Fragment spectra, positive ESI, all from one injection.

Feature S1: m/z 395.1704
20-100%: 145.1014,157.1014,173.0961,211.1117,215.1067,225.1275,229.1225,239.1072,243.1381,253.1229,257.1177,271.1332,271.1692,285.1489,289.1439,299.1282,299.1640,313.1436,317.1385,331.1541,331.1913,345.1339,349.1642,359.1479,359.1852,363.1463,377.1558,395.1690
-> Likely formula C20H26O8 ([M+H]+, ion C20H27O8+). Retention 6.5 min.
Peaks:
m/z 395.1690 C20H27O8+ (precursor)
m/z 359.1479 C20H23O6+
m/z 349.1642 C19H25O6+
m/z 345.1339 C19H21O6+
m/z 331.1541 C19H23O5+
m/z 317.1385 C18H21O5+
m/z 313.1436 C19H21O4+
m/z 299.1640 C19H23O3+
m/z 299.1282 C18H19O4+
m/z 289.1439 C17H21O4+
m/z 285.1489 C18H21O3+
m/z 271.1692 C18H23O2+
m/z 271.1332 C17H19O3+
m/z 257.1177 C16H17O3+
m/z 253.1229 C17H17O2+
m/z 243.1381 C16H19O2+
m/z 229.1225 C15H17O2+
m/z 225.1275 C16H17O+
m/z 215.1067 C14H15O2+
m/z 211.1117 C15H15O+
m/z 173.0961 C12H13O+
m/z 157.1014 C12H13+
m/z 145.1014 C11H13+

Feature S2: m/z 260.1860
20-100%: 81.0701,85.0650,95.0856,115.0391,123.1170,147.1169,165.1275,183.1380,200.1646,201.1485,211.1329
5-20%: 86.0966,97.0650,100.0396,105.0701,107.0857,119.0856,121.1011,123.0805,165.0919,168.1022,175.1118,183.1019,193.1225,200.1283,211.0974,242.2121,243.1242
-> Composition C13H26NO4+; not identified further. Retention 6.3 min.
Peaks:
m/z 211.1329 C12H19O3+
m/z 201.1485 C11H21O3+
m/z 200.1646 C11H22NO2+
m/z 200.1283 C10H18NO3+
m/z 193.1225 C12H17O2+
m/z 183.1380 C11H19O2+
m/z 183.1019 C10H15O3+
m/z 175.1118 C12H15O+
m/z 165.1275 C11H17O+
m/z 165.0919 C10H13O2+
m/z 147.1169 C11H15+
m/z 123.1170 C9H15+
m/z 123.0805 C8H11O+
m/z 121.1011 C9H13+
m/z 119.0856 C9H11+
m/z 115.0391 C5H7O3+
m/z 107.0857 C8H11+
m/z 105.0701 C8H9+
m/z 97.0650 C6H9O+
m/z 95.0856 C7H11+
m/z 85.0650 C5H9O+
m/z 81.0701 C6H9+

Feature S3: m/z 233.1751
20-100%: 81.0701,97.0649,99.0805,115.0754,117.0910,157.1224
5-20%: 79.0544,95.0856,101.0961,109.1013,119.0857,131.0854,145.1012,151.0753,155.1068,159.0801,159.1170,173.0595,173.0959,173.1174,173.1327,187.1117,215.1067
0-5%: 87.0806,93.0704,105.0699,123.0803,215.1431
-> Composition C12H25O4+; not identified further. Retention 6.3 min.
Peaks:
m/z 173.1174 C9H17O3+
m/z 157.1224 C9H17O2+
m/z 155.1068 C9H15O2+
m/z 145.1012 C11H13+
m/z 131.0854 C10H11+
m/z 123.0803 C8H11O+
m/z 119.0857 C9H11+
m/z 117.0910 C6H13O2+
m/z 115.0754 C6H11O2+
m/z 109.1013 C8H13+
m/z 105.0699 C8H9+
m/z 101.0961 C6H13O+
m/z 99.0805 C6H11O+
m/z 97.0649 C6H9O+
m/z 95.0856 C7H11+
m/z 93.0704 C7H9+
m/z 87.0806 C5H11O+
m/z 81.0701 C6H9+
m/z 79.0544 C6H7+

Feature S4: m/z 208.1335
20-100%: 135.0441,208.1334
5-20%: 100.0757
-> Composition C12H18NO2+; not identified further. Retention 6.2 min.
Peaks:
m/z 208.1334 C12H18NO2+ (precursor)
m/z 135.0441 C8H7O2+
m/z 100.0757 C5H10NO+

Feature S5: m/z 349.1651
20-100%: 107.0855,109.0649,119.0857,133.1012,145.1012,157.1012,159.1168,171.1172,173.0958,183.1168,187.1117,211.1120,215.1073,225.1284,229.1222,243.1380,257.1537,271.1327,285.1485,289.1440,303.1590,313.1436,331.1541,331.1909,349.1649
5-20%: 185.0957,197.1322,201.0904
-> Composition C19H25O6+; not identified further. Retention 6.5 min.
Peaks:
m/z 349.1649 C19H25O6+ (precursor)
m/z 331.1541 C19H23O5+
m/z 313.1436 C19H21O4+
m/z 303.1590 C18H23O4+
m/z 289.1440 C17H21O4+
m/z 285.1485 C18H21O3+
m/z 271.1327 C17H19O3+
m/z 257.1537 C17H21O2+
m/z 243.1380 C16H19O2+
m/z 229.1222 C15H17O2+
m/z 225.1284 C16H17O+
m/z 215.1073 C14H15O2+
m/z 211.1120 C15H15O+
m/z 201.0904 C13H13O2+
m/z 197.1322 C15H17+
m/z 187.1117 C13H15O+
m/z 185.0957 C13H13O+
m/z 183.1168 C14H15+
m/z 173.0958 C12H13O+
m/z 171.1172 C13H15+
m/z 159.1168 C12H15+
m/z 157.1012 C12H13+
m/z 145.1012 C11H13+
m/z 133.1012 C10H13+
m/z 119.0857 C9H11+
m/z 109.0649 C7H9O+
m/z 107.0855 C8H11+

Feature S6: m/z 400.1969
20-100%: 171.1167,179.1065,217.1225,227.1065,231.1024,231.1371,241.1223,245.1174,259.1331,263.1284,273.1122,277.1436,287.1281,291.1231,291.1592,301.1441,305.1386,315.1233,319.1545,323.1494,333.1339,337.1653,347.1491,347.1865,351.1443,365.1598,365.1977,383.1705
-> Likely formula C19H26O8 ([M+NH4]+, ion C19H30NO8+). Retention 6.5 min.
Peaks:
m/z 383.1705 C19H27O8+
m/z 365.1598 C19H25O7+
m/z 351.1443 C18H23O7+
m/z 347.1491 C19H23O6+
m/z 337.1653 C18H25O6+
m/z 333.1339 C18H21O6+
m/z 323.1494 C17H23O6+
m/z 319.1545 C18H23O5+
m/z 315.1233 C18H19O5+
m/z 305.1386 C17H21O5+
m/z 301.1441 C18H21O4+
m/z 291.1592 C17H23O4+
m/z 291.1231 C16H19O5+
m/z 287.1281 C17H19O4+
m/z 277.1436 C16H21O4+
m/z 273.1122 C16H17O4+
m/z 263.1284 C15H19O4+
m/z 259.1331 C16H19O3+
m/z 241.1223 C16H17O2+
m/z 231.1371 C15H19O2+
m/z 217.1225 C14H17O2+
m/z 179.1065 C11H15O2+
m/z 171.1167 C13H15+

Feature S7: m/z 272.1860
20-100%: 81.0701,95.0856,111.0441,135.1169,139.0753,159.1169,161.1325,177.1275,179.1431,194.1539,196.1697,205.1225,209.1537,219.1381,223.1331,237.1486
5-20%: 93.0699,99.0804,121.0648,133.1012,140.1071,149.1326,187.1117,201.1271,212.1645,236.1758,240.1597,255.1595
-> Composition C14H26NO4+; not identified further. Retention 6.2 min.
Peaks:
m/z 255.1595 C14H23O4+
m/z 240.1597 C13H22NO3+
m/z 237.1486 C14H21O3+
m/z 223.1331 C13H19O3+
m/z 219.1381 C14H19O2+
m/z 212.1645 C12H22NO2+
m/z 209.1537 C13H21O2+
m/z 205.1225 C13H17O2+
m/z 201.1271 C14H17O+
m/z 196.1697 C12H22NO+
m/z 194.1539 C12H20NO+
m/z 187.1117 C13H15O+
m/z 179.1431 C12H19O+
m/z 177.1275 C12H17O+
m/z 161.1325 C12H17+
m/z 159.1169 C12H15+
m/z 149.1326 C11H17+
m/z 139.0753 C8H11O2+
m/z 135.1169 C10H15+
m/z 133.1012 C10H13+
m/z 121.0648 C8H9O+
m/z 111.0441 C6H7O2+
m/z 99.0804 C6H11O+
m/z 95.0856 C7H11+
m/z 93.0699 C7H9+
m/z 81.0701 C6H9+

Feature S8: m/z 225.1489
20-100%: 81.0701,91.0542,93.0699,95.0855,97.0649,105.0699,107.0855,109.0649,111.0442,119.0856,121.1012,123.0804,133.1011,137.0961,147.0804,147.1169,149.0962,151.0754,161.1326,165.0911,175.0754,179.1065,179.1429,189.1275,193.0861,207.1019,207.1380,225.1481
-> Composition C13H21O3+; not identified further. Retention 6.5 min.
Peaks:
m/z 225.1481 C13H21O3+ (precursor)
m/z 207.1380 C13H19O2+
m/z 189.1275 C13H17O+
m/z 179.1429 C12H19O+
m/z 179.1065 C11H15O2+
m/z 165.0911 C10H13O2+
m/z 161.1326 C12H17+
m/z 151.0754 C9H11O2+
m/z 149.0962 C10H13O+
m/z 147.1169 C11H15+
m/z 147.0804 C10H11O+
m/z 137.0961 C9H13O+
m/z 133.1011 C10H13+
m/z 123.0804 C8H11O+
m/z 121.1012 C9H13+
m/z 119.0856 C9H11+
m/z 111.0442 C6H7O2+
m/z 109.0649 C7H9O+
m/z 107.0855 C8H11+
m/z 105.0699 C8H9+
m/z 97.0649 C6H9O+
m/z 95.0855 C7H11+
m/z 93.0699 C7H9+
m/z 91.0542 C7H7+
m/z 81.0701 C6H9+

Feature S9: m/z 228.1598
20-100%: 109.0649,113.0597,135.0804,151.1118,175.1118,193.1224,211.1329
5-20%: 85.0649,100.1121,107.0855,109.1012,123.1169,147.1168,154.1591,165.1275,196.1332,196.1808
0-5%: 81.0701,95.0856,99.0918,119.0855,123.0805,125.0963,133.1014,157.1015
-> Composition C12H22NO3+; not identified further. Retention 6.4 min.
Peaks:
m/z 211.1329 C12H19O3+
m/z 196.1332 C11H18NO2+
m/z 193.1224 C12H17O2+
m/z 175.1118 C12H15O+
m/z 165.1275 C11H17O+
m/z 154.1591 C10H20N+
m/z 151.1118 C10H15O+
m/z 147.1168 C11H15+
m/z 135.0804 C9H11O+
m/z 133.1014 C10H13+
m/z 123.1169 C9H15+
m/z 123.0805 C8H11O+
m/z 119.0855 C9H11+
m/z 113.0597 C6H9O2+
m/z 109.1012 C8H13+
m/z 109.0649 C7H9O+
m/z 107.0855 C8H11+
m/z 95.0856 C7H11+
m/z 85.0649 C5H9O+

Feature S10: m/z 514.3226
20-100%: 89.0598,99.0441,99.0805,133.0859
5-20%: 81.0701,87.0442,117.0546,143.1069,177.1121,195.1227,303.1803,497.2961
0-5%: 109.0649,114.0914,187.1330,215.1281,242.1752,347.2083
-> Likely formula C23H44O11 ([M+NH4]+, ion C23H48NO11+). Retention 6.5 min.
Peaks:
m/z 497.2961 C23H45O11+
m/z 215.1281 C11H19O4+
m/z 195.1227 C8H19O5+
m/z 177.1121 C8H17O4+
m/z 143.1069 C8H15O2+
m/z 133.0859 C6H13O3+
m/z 117.0546 C5H9O3+
m/z 99.0805 C6H11O+
m/z 99.0441 C5H7O2+
m/z 89.0598 C4H9O2+
m/z 87.0442 C4H7O2+
m/z 81.0701 C6H9+

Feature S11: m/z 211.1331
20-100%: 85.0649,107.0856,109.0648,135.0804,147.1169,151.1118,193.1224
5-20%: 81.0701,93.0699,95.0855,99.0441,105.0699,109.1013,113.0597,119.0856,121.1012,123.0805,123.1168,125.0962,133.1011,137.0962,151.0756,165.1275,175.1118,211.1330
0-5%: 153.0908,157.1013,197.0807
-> Composition C12H19O3+; not identified further. Retention 6.4 min.
Peaks:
m/z 211.1330 C12H19O3+ (precursor)
m/z 193.1224 C12H17O2+
m/z 175.1118 C12H15O+
m/z 165.1275 C11H17O+
m/z 157.1013 C12H13+
m/z 153.0908 C9H13O2+
m/z 151.1118 C10H15O+
m/z 151.0756 C9H11O2+
m/z 147.1169 C11H15+
m/z 137.0962 C9H13O+
m/z 135.0804 C9H11O+
m/z 133.1011 C10H13+
m/z 125.0962 C8H13O+
m/z 123.1168 C9H15+
m/z 123.0805 C8H11O+
m/z 121.1012 C9H13+
m/z 119.0856 C9H11+
m/z 113.0597 C6H9O2+
m/z 109.1013 C8H13+
m/z 109.0648 C7H9O+
m/z 107.0856 C8H11+
m/z 105.0699 C8H9+
m/z 99.0441 C5H7O2+
m/z 95.0855 C7H11+
m/z 93.0699 C7H9+
m/z 85.0649 C5H9O+
m/z 81.0701 C6H9+

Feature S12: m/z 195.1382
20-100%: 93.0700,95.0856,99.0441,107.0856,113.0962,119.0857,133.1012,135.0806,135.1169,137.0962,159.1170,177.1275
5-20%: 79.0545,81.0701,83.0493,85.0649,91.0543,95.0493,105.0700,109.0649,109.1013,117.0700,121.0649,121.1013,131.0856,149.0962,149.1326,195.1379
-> Composition C12H19O2+; not identified further. Retention 6.3 min.
Peaks:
m/z 195.1379 C12H19O2+ (precursor)
m/z 177.1275 C12H17O+
m/z 159.1170 C12H15+
m/z 149.1326 C11H17+
m/z 149.0962 C10H13O+
m/z 137.0962 C9H13O+
m/z 135.1169 C10H15+
m/z 135.0806 C9H11O+
m/z 133.1012 C10H13+
m/z 131.0856 C10H11+
m/z 121.1013 C9H13+
m/z 121.0649 C8H9O+
m/z 119.0857 C9H11+
m/z 117.0700 C9H9+
m/z 113.0962 C7H13O+
m/z 109.1013 C8H13+
m/z 109.0649 C7H9O+
m/z 107.0856 C8H11+
m/z 105.0700 C8H9+
m/z 99.0441 C5H7O2+
m/z 95.0856 C7H11+
m/z 95.0493 C6H7O+
m/z 93.0700 C7H9+
m/z 91.0543 C7H7+
m/z 85.0649 C5H9O+
m/z 83.0493 C5H7O+
m/z 81.0701 C6H9+
m/z 79.0545 C6H7+

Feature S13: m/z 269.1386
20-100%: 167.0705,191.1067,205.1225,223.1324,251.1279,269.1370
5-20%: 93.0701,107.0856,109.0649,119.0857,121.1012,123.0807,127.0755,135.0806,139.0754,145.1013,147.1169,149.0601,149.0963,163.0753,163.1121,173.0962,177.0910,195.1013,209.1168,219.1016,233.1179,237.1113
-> Composition C14H21O5+; not identified further. Retention 6.3 min.
Peaks:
m/z 269.1370 C14H21O5+ (precursor)
m/z 251.1279 C14H19O4+
m/z 237.1113 C13H17O4+
m/z 233.1179 C14H17O3+
m/z 223.1324 C13H19O3+
m/z 219.1016 C13H15O3+
m/z 209.1168 C12H17O3+
m/z 205.1225 C13H17O2+
m/z 195.1013 C11H15O3+
m/z 191.1067 C12H15O2+
m/z 177.0910 C11H13O2+
m/z 173.0962 C12H13O+
m/z 167.0705 C9H11O3+
m/z 163.1121 C11H15O+
m/z 163.0753 C10H11O2+
m/z 149.0963 C10H13O+
m/z 149.0601 C9H9O2+
m/z 147.1169 C11H15+
m/z 145.1013 C11H13+
m/z 139.0754 C8H11O2+
m/z 135.0806 C9H11O+
m/z 127.0755 C7H11O2+
m/z 123.0807 C8H11O+
m/z 121.1012 C9H13+
m/z 119.0857 C9H11+
m/z 109.0649 C7H9O+
m/z 107.0856 C8H11+
m/z 93.0701 C7H9+

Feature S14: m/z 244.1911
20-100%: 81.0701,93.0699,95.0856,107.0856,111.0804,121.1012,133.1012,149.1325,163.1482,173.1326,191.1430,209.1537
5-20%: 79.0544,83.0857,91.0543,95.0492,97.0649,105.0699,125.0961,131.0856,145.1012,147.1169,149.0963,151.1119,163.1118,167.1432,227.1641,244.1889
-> Likely formula C13H22O3 ([M+NH4]+, ion C13H26NO3+). Retention 6.3 min.
Structure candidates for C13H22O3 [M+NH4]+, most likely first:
tridecane-2,7,12-trione, CC(=O)CCCCC(=O)CCCCC(C)=O 28%
something else 72%
Peaks:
m/z 244.1889 C13H26NO3+ (precursor)
m/z 227.1641 C13H23O3+
m/z 209.1537 C13H21O2+
m/z 191.1430 C13H19O+
m/z 173.1326 C13H17+
m/z 167.1432 C11H19O+
m/z 163.1482 C12H19+
m/z 163.1118 C11H15O+
m/z 151.1119 C10H15O+
m/z 149.1325 C11H17+
m/z 149.0963 C10H13O+
m/z 147.1169 C11H15+
m/z 145.1012 C11H13+
m/z 133.1012 C10H13+
m/z 131.0856 C10H11+
m/z 125.0961 C8H13O+
m/z 121.1012 C9H13+
m/z 111.0804 C7H11O+
m/z 107.0856 C8H11+
m/z 105.0699 C8H9+
m/z 97.0649 C6H9O+
m/z 95.0856 C7H11+
m/z 95.0492 C6H7O+
m/z 93.0699 C7H9+
m/z 91.0543 C7H7+
m/z 83.0857 C6H11+
m/z 81.0701 C6H9+
m/z 79.0544 C6H7+

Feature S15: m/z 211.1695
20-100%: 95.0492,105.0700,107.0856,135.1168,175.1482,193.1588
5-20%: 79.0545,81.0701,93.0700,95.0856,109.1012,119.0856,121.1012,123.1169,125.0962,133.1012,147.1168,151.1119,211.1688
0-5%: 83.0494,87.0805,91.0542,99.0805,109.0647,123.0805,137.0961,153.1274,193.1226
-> Likely formula C13H22O2 ([M+H]+, ion C13H23O2+). Retention 6.3 min.
Peaks:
m/z 211.1688 C13H23O2+ (precursor)
m/z 193.1588 C13H21O+
m/z 175.1482 C13H19+
m/z 153.1274 C10H17O+
m/z 151.1119 C10H15O+
m/z 147.1168 C11H15+
m/z 137.0961 C9H13O+
m/z 135.1168 C10H15+
m/z 133.1012 C10H13+
m/z 125.0962 C8H13O+
m/z 123.1169 C9H15+
m/z 121.1012 C9H13+
m/z 109.1012 C8H13+
m/z 107.0856 C8H11+
m/z 105.0700 C8H9+
m/z 99.0805 C6H11O+
m/z 95.0856 C7H11+
m/z 95.0492 C6H7O+
m/z 93.0700 C7H9+
m/z 91.0542 C7H7+
m/z 87.0805 C5H11O+
m/z 81.0701 C6H9+
m/z 79.0545 C6H7+

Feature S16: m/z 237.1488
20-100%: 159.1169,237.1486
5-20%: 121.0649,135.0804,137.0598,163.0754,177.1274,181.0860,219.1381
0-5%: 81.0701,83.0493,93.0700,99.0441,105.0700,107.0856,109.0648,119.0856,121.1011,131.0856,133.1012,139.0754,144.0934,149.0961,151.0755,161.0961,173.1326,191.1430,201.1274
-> Composition C14H21O3+; not identified further. Retention 6.2 min.
Peaks:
m/z 237.1486 C14H21O3+ (precursor)
m/z 219.1381 C14H19O2+
m/z 201.1274 C14H17O+
m/z 191.1430 C13H19O+
m/z 181.0860 C10H13O3+
m/z 177.1274 C12H17O+
m/z 173.1326 C13H17+
m/z 163.0754 C10H11O2+
m/z 161.0961 C11H13O+
m/z 159.1169 C12H15+
m/z 151.0755 C9H11O2+
m/z 149.0961 C10H13O+
m/z 139.0754 C8H11O2+
m/z 137.0598 C8H9O2+
m/z 135.0804 C9H11O+
m/z 133.1012 C10H13+
m/z 131.0856 C10H11+
m/z 121.1011 C9H13+
m/z 121.0649 C8H9O+
m/z 119.0856 C9H11+
m/z 109.0648 C7H9O+
m/z 107.0856 C8H11+
m/z 105.0700 C8H9+
m/z 99.0441 C5H7O2+
m/z 93.0700 C7H9+
m/z 83.0493 C5H7O+
m/z 81.0701 C6H9+

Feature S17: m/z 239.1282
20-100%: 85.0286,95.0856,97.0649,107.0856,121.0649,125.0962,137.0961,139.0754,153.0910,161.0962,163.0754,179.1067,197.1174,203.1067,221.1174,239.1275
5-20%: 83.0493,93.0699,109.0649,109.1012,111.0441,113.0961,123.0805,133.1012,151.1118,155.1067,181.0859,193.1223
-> Likely formula C13H18O4 ([M+H]+, ion C13H19O4+). Retention 6.3 min.
Peaks:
m/z 239.1275 C13H19O4+ (precursor)
m/z 221.1174 C13H17O3+
m/z 203.1067 C13H15O2+
m/z 197.1174 C11H17O3+
m/z 193.1223 C12H17O2+
m/z 181.0859 C10H13O3+
m/z 179.1067 C11H15O2+
m/z 163.0754 C10H11O2+
m/z 161.0962 C11H13O+
m/z 155.1067 C9H15O2+
m/z 153.0910 C9H13O2+
m/z 151.1118 C10H15O+
m/z 139.0754 C8H11O2+
m/z 137.0961 C9H13O+
m/z 133.1012 C10H13+
m/z 125.0962 C8H13O+
m/z 123.0805 C8H11O+
m/z 121.0649 C8H9O+
m/z 113.0961 C7H13O+
m/z 111.0441 C6H7O2+
m/z 109.1012 C8H13+
m/z 109.0649 C7H9O+
m/z 107.0856 C8H11+
m/z 97.0649 C6H9O+
m/z 95.0856 C7H11+
m/z 93.0699 C7H9+
m/z 85.0286 C4H5O2+
m/z 83.0493 C5H7O+

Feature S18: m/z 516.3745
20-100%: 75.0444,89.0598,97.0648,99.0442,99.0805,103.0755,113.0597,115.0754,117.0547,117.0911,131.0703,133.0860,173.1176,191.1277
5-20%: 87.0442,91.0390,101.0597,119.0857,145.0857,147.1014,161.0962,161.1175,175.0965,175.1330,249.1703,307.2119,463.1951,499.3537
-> Likely formula C24H50O10 ([M+NH4]+, ion C24H54NO10+). Retention 6.5 min.
Peaks:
m/z 249.1703 C12H25O5+
m/z 191.1277 C9H19O4+
m/z 175.1330 C9H19O3+
m/z 175.0965 C8H15O4+
m/z 173.1176 C9H17O3+
m/z 161.1175 C8H17O3+
m/z 161.0962 C11H13O+
m/z 147.1014 C7H15O3+
m/z 145.0857 C7H13O3+
m/z 133.0860 C6H13O3+
m/z 131.0703 C6H11O3+
m/z 119.0857 C9H11+
m/z 117.0911 C6H13O2+
m/z 117.0547 C5H9O3+
m/z 115.0754 C6H11O2+
m/z 113.0597 C6H9O2+
m/z 103.0755 C5H11O2+
m/z 101.0597 C5H9O2+
m/z 99.0805 C6H11O+
m/z 99.0442 C5H7O2+
m/z 97.0648 C6H9O+
m/z 91.0390 C3H7O3+
m/z 89.0598 C4H9O2+
m/z 87.0442 C4H7O2+
m/z 75.0444 C3H7O2+

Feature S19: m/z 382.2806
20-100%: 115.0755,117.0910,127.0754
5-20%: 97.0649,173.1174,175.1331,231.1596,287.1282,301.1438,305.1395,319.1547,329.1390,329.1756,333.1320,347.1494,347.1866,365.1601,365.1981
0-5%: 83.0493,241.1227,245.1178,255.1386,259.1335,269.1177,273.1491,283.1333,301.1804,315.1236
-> Likely formula C18H36O7 ([M+NH4]+, ion C18H40NO7+). Retention 6.4 min.
Peaks:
m/z 175.1331 C9H19O3+
m/z 173.1174 C9H17O3+
m/z 127.0754 C7H11O2+
m/z 117.0910 C6H13O2+
m/z 115.0755 C6H11O2+
m/z 97.0649 C6H9O+
m/z 83.0493 C5H7O+

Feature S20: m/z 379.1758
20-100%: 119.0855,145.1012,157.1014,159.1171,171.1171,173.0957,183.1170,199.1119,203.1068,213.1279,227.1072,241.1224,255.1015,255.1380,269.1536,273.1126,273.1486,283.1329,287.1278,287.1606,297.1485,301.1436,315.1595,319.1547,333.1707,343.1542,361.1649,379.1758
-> Composition C20H27O7+; not identified further. Retention 6.3 min.
Peaks:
m/z 379.1758 C20H27O7+ (precursor)
m/z 361.1649 C20H25O6+
m/z 343.1542 C20H23O5+
m/z 333.1707 C19H25O5+
m/z 319.1547 C18H23O5+
m/z 315.1595 C19H23O4+
m/z 301.1436 C18H21O4+
m/z 297.1485 C19H21O3+
m/z 287.1278 C17H19O4+
m/z 283.1329 C18H19O3+
m/z 273.1486 C17H21O3+
m/z 273.1126 C16H17O4+
m/z 269.1536 C18H21O2+
m/z 255.1380 C17H19O2+
m/z 241.1224 C16H17O2+
m/z 227.1072 C15H15O2+
m/z 213.1279 C15H17O+
m/z 203.1068 C13H15O2+
m/z 199.1119 C14H15O+
m/z 183.1170 C14H15+
m/z 173.0957 C12H13O+
m/z 171.1171 C13H15+
m/z 159.1171 C12H15+
m/z 157.1014 C12H13+
m/z 145.1012 C11H13+
m/z 119.0855 C9H11+

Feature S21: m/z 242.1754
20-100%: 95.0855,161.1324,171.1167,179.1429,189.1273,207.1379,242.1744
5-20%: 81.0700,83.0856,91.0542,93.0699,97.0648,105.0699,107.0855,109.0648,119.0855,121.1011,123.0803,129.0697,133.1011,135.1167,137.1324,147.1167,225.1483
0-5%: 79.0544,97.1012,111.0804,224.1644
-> Composition C13H24NO3+; not identified further. Retention 6.4 min.
Peaks:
m/z 242.1744 C13H24NO3+ (precursor)
m/z 225.1483 C13H21O3+
m/z 224.1644 C13H22NO2+
m/z 207.1379 C13H19O2+
m/z 189.1273 C13H17O+
m/z 179.1429 C12H19O+
m/z 171.1167 C13H15+
m/z 161.1324 C12H17+
m/z 147.1167 C11H15+
m/z 137.1324 C10H17+
m/z 135.1167 C10H15+
m/z 133.1011 C10H13+
m/z 129.0697 C10H9+
m/z 123.0803 C8H11O+
m/z 121.1011 C9H13+
m/z 119.0855 C9H11+
m/z 111.0804 C7H11O+
m/z 109.0648 C7H9O+
m/z 107.0855 C8H11+
m/z 105.0699 C8H9+
m/z 97.1012 C7H13+
m/z 97.0648 C6H9O+
m/z 95.0855 C7H11+
m/z 93.0699 C7H9+
m/z 91.0542 C7H7+
m/z 83.0856 C6H11+
m/z 81.0700 C6H9+
m/z 79.0544 C6H7+

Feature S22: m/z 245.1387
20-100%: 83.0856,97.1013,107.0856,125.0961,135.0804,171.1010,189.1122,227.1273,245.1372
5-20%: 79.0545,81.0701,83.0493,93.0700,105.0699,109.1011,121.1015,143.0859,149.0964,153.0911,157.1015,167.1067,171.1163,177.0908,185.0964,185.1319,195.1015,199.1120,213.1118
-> Composition C12H21O5+; not identified further. Retention 6.5 min.
Peaks:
m/z 245.1372 C12H21O5+ (precursor)
m/z 227.1273 C12H19O4+
m/z 213.1118 C11H17O4+
m/z 195.1015 C11H15O3+
m/z 189.1122 C9H17O4+
m/z 177.0908 C11H13O2+
m/z 171.1010 C9H15O3+
m/z 167.1067 C10H15O2+
m/z 153.0911 C9H13O2+
m/z 149.0964 C10H13O+
m/z 143.0859 C11H11+
m/z 135.0804 C9H11O+
m/z 125.0961 C8H13O+
m/z 121.1015 C9H13+
m/z 109.1011 C8H13+
m/z 107.0856 C8H11+
m/z 105.0699 C8H9+
m/z 97.1013 C7H13+
m/z 93.0700 C7H9+
m/z 83.0856 C6H11+
m/z 83.0493 C5H7O+
m/z 81.0701 C6H9+
m/z 79.0545 C6H7+

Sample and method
Source given for the study: environmental samples
Mass spectrometer: Q Exactive
Preparation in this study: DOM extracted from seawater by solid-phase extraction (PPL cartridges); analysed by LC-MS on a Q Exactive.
Extract: solid-phase extraction (PPL)
Setting: coral reef
Method: Q Exactive LC-MS
Material: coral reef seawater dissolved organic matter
Dataset: DOM - Curacao Coral Reef
